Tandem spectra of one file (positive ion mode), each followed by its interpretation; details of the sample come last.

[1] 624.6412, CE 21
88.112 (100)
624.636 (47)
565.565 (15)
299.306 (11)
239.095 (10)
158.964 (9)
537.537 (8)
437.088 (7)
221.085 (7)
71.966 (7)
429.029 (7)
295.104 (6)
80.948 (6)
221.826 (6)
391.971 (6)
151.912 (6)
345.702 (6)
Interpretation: Unknown. tR 953 s.

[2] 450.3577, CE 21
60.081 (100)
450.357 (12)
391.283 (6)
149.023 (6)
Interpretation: Ion formula C27H48NO4+; adduct and structure open. Estimated probability 0.97. tR 953 s.
Peaks: m/z 60.081 C3H10N+; m/z 149.023 C8H5O3+; m/z 391.283 C24H39O4+; m/z 450.357 C27H48NO4+ precursor

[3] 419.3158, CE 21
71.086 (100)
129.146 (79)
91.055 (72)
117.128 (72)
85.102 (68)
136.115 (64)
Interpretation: Likely formula C26H42O4 ([M+H]+, ion C26H43O4+). Estimated probability 0.90. tR 954 s.
Peaks: m/z 71.086 C5H11+; m/z 85.102 C6H13+; m/z 91.055 C7H7+; m/z 117.128 C7H17O+
Chance of each structure for C26H42O4 [M+H]+: Diisononyl phthalate, CC(C)CCCCCCOC(=O)c1ccccc1C(=O)OCCCCCCC(C)C, p=0.35; Bis(3,5,5-trimethylhexyl) phthalate, CC(CCOC(=O)c1ccccc1C(=O)OCCC(C)CC(C)(C)C)CC(C)(C)C, p=0.03; not listed, p=0.62

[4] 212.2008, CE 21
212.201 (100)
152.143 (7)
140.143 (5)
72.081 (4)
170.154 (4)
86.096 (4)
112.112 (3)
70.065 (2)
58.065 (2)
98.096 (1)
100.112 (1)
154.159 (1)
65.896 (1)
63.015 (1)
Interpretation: Ion formula C13H26NO+; adduct and structure open. Estimated probability 0.99. tR 955 s.
Peaks: m/z 58.065 C3H8N+; m/z 70.065 C4H8N+; m/z 72.081 C4H10N+; m/z 86.096 C5H12N+; m/z 98.096 C6H12N+; m/z 100.112 C6H14N+; m/z 112.112 C7H14N+; m/z 140.143 C9H18N+; m/z 152.143 C10H18N+; m/z 154.159 C10H20N+; m/z 170.154 C10H20NO+; m/z 212.201 C13H26NO+ precursor

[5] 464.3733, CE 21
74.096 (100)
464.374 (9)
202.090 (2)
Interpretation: Ion formula probably C28H50NO4+. Estimated probability 0.78. tR 956 s.
Peaks: m/z 74.096 C4H12N+; m/z 464.374 C28H50NO4+ precursor

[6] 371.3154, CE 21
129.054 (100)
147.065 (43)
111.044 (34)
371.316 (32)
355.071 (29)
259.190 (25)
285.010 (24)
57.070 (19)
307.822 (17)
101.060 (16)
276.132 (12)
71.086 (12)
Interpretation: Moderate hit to Di(2-ethylhexyl) adipate, CCCCC(CC)COC(=O)CCCCC(=O)OCC(CC)CCCC; C22H42O4 as [M+H]+. The formula is firmer than the structure. tR 959 s.
Peaks: m/z 57.070 C4H9+; m/z 71.086 C5H11+; m/z 101.060 C5H9O2+; m/z 111.044 C6H7O2+; m/z 129.054 C6H9O3+; m/z 147.065 C6H11O4+; m/z 259.190 C14H27O4+; m/z 371.316 C22H43O4+ precursor

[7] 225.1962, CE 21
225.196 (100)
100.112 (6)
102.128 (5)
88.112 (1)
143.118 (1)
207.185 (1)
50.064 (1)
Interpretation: Best structure, with high confidence: Dicyclohexylurea, O=C(NC1CCCCC1)NC1CCCCC1 (C13H24N2O, [M+H]+). Estimated probability 0.92. tR 961 s.
Peaks: m/z 88.112 C5H14N+; m/z 100.112 C6H14N+ (piece *NC1CCCCC1); m/z 102.128 C6H16N+; m/z 143.118 C7H15N2O+ (piece *NC(=O)NC1CCCCC1); m/z 207.185 C13H23N2+; m/z 225.196 C13H25N2O+ precursor
Chance of each structure for C13H24N2O [M+H]+: Dicyclohexylurea, O=C(NC1CCCCC1)NC1CCCCC1, p=0.92; not listed, p=0.08

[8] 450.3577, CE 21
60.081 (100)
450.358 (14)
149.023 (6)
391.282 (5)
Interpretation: Ion formula C27H48NO4+; adduct and structure open. Estimated probability 0.97. tR 962 s.
Peaks: m/z 60.081 C3H10N+; m/z 149.023 C8H5O3+; m/z 450.358 C27H48NO4+ precursor

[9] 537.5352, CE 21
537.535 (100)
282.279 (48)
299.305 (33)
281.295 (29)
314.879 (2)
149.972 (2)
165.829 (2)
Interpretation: Ion formula C34H69N2O2+; adduct and structure open. Estimated probability 1.00. tR 963 s.
Peaks: m/z 281.295 C18H37N2+; m/z 282.279 C18H36NO+; m/z 299.305 C18H39N2O+; m/z 537.535 C34H69N2O2+ precursor

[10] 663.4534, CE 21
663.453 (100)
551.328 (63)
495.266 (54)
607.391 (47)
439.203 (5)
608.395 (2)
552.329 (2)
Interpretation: [M+H]+ of Tris(2,4-di-tert-butylphenyl)phosphate (C42H63O4P); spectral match. CC(C)(C)c1ccc(OP(=O)(Oc2ccc(C(C)(C)C)cc2C(C)(C)C)Oc2ccc(C(C)(C)C)cc2C(C)(C)C)c(C(C)(C)C)c1. tR 963 s.
Peaks: m/z 439.203 C26H32O4P+; m/z 495.266 C30H40O4P+; m/z 551.328 C34H48O4P+; m/z 607.391 C38H56O4P+; m/z 663.453 C42H64O4P+ precursor

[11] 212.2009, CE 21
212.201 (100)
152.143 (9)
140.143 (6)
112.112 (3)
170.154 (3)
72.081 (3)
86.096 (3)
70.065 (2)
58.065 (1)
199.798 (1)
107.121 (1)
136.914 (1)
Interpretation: Ion formula C13H26NO+; adduct and structure open. Estimated probability 0.99. tR 963 s.
Peaks: m/z 58.065 C3H8N+; m/z 70.065 C4H8N+; m/z 72.081 C4H10N+; m/z 86.096 C5H12N+; m/z 112.112 C7H14N+; m/z 140.143 C9H18N+; m/z 152.143 C10H18N+; m/z 170.154 C10H20NO+; m/z 212.201 C13H26NO+ precursor

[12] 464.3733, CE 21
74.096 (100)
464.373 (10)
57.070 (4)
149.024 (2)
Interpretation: Ion formula probably C28H50NO4+. Estimated probability 0.78. tR 965 s.
Peaks: m/z 74.096 C4H12N+; m/z 464.373 C28H50NO4+ precursor

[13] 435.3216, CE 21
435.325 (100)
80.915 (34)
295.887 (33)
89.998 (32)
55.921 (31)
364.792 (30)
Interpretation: Unknown. tR 967 s.

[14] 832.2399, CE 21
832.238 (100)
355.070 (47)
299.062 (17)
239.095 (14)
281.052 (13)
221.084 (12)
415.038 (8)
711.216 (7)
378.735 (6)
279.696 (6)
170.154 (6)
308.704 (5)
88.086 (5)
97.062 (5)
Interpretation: Unknown. tR 967 s.

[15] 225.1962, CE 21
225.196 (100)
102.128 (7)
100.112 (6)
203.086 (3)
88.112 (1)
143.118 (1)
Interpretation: Best structure, with high confidence: Dicyclohexylurea, O=C(NC1CCCCC1)NC1CCCCC1 (C13H24N2O, [M+H]+). Estimated probability 0.92. tR 970 s.
Peaks: m/z 88.112 C5H14N+; m/z 100.112 C6H14N+ (piece *NC1CCCCC1); m/z 102.128 C6H16N+; m/z 143.118 C7H15N2O+ (piece *NC(=O)NC1CCCCC1); m/z 225.196 C13H25N2O+ precursor
Chance of each structure for C13H24N2O [M+H]+: Dicyclohexylurea, O=C(NC1CCCCC1)NC1CCCCC1, p=0.92; not listed, p=0.08

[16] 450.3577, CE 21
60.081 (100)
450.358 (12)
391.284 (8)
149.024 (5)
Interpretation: Ion formula C27H48NO4+; adduct and structure open. Estimated probability 0.97. tR 971 s.
Peaks: m/z 60.081 C3H10N+; m/z 149.024 C8H5O3+; m/z 391.284 C24H39O4+; m/z 450.358 C27H48NO4+ precursor

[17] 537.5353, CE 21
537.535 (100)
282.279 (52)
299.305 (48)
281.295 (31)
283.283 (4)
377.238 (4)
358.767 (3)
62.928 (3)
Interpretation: Likely formula C34H68N2O2 ([M+H]+, ion C34H69N2O2+). Estimated probability 0.98. tR 971 s.
Peaks: m/z 281.295 C18H37N2+; m/z 282.279 C18H36NO+; m/z 299.305 C18H39N2O+; m/z 537.535 C34H69N2O2+ precursor
Chance of each structure for C34H68N2O2 [M+H]+: N-[2-(hexadecanoylamino)ethyl]hexadecanamide, CCCCCCCCCCCCCCCC(=O)NCCNC(=O)CCCCCCCCCCCCCCC, p=0.58; not listed, p=0.42

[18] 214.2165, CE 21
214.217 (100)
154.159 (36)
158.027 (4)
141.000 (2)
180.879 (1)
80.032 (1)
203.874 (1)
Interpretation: Likely formula C13H27NO ([M+H]+, ion C13H28NO+). Estimated probability 0.94. tR 972 s.
Peaks: m/z 154.159 C10H20N+; m/z 214.217 C13H28NO+ precursor

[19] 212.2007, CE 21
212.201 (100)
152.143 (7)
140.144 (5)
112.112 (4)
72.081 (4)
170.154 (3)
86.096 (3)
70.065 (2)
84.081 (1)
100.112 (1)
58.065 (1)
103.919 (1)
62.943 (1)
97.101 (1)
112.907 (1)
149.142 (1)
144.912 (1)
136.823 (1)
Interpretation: Ion formula C13H26NO+; adduct and structure open. Estimated probability 0.99. tR 972 s.
Peaks: m/z 58.065 C3H8N+; m/z 70.065 C4H8N+; m/z 72.081 C4H10N+; m/z 84.081 C5H10N+; m/z 86.096 C5H12N+; m/z 97.101 C7H13+; m/z 100.112 C6H14N+; m/z 112.112 C7H14N+; m/z 140.144 C9H18N+; m/z 152.143 C10H18N+; m/z 170.154 C10H20NO+; m/z 212.201 C13H26NO+ precursor

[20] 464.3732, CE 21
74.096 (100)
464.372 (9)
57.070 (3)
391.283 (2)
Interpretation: Ion formula probably C28H50NO4+. Estimated probability 0.78. tR 974 s.
Peaks: m/z 74.096 C4H12N+; m/z 464.372 C28H50NO4+ precursor

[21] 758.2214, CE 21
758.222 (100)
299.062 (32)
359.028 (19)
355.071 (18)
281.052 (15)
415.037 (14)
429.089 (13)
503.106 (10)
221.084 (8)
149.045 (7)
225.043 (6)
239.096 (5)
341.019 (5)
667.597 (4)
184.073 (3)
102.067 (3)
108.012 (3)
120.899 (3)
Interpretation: No annotation. tR 976 s.

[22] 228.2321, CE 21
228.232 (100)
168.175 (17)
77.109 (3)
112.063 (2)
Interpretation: Ion formula C14H30NO+; adduct and structure open. Estimated probability 0.93. tR 977 s.
Peaks: m/z 168.175 C11H22N+; m/z 228.232 C14H30NO+ precursor

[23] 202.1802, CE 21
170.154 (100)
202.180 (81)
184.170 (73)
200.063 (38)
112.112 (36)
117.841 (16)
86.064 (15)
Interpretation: Likely formula C11H23NO2 ([M+H]+, ion C11H24NO2+). Estimated probability 0.96. tR 978 s.
Peaks: m/z 112.112 C7H14N+; m/z 170.154 C10H20NO+; m/z 184.170 C11H22NO+; m/z 202.180 C11H24NO2+ precursor
Chance of each structure for C11H23NO2 [M+H]+: 11-aminoundecanoicacid, NCCCCCCCCCCC(=O)O, p=0.11; not listed, p=0.89

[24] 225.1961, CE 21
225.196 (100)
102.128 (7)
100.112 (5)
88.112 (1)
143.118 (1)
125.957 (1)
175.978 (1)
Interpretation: Best structure, with high confidence: Dicyclohexylurea, O=C(NC1CCCCC1)NC1CCCCC1 (C13H24N2O, [M+H]+). Estimated probability 0.92. tR 979 s.
Peaks: m/z 88.112 C5H14N+; m/z 100.112 C6H14N+ (piece *NC1CCCCC1); m/z 102.128 C6H16N+; m/z 143.118 C7H15N2O+ (piece *NC(=O)NC1CCCCC1); m/z 225.196 C13H25N2O+ precursor
Chance of each structure for C13H24N2O [M+H]+: Dicyclohexylurea, O=C(NC1CCCCC1)NC1CCCCC1, p=0.92; not listed, p=0.08

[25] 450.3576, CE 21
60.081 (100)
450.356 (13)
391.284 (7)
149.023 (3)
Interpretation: Ion formula C27H48NO4+; adduct and structure open. Estimated probability 0.97. tR 979 s.
Peaks: m/z 60.081 C3H10N+; m/z 391.284 C24H39O4+; m/z 450.356 C27H48NO4+ precursor

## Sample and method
Organism: Homo sapiens; human cytomegalovirus
Instrument: Thermo Orbitrap Exploris 240
Preparation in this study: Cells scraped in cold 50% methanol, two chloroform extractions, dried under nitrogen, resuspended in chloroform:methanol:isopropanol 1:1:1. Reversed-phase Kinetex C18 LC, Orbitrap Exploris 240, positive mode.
Material: cultured primary fibroblast cells
Strain: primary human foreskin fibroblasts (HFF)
Method: positive mode, reversed phase C18
Time: 72 hours post infection
Dose: 100 ug/mL
Treatment: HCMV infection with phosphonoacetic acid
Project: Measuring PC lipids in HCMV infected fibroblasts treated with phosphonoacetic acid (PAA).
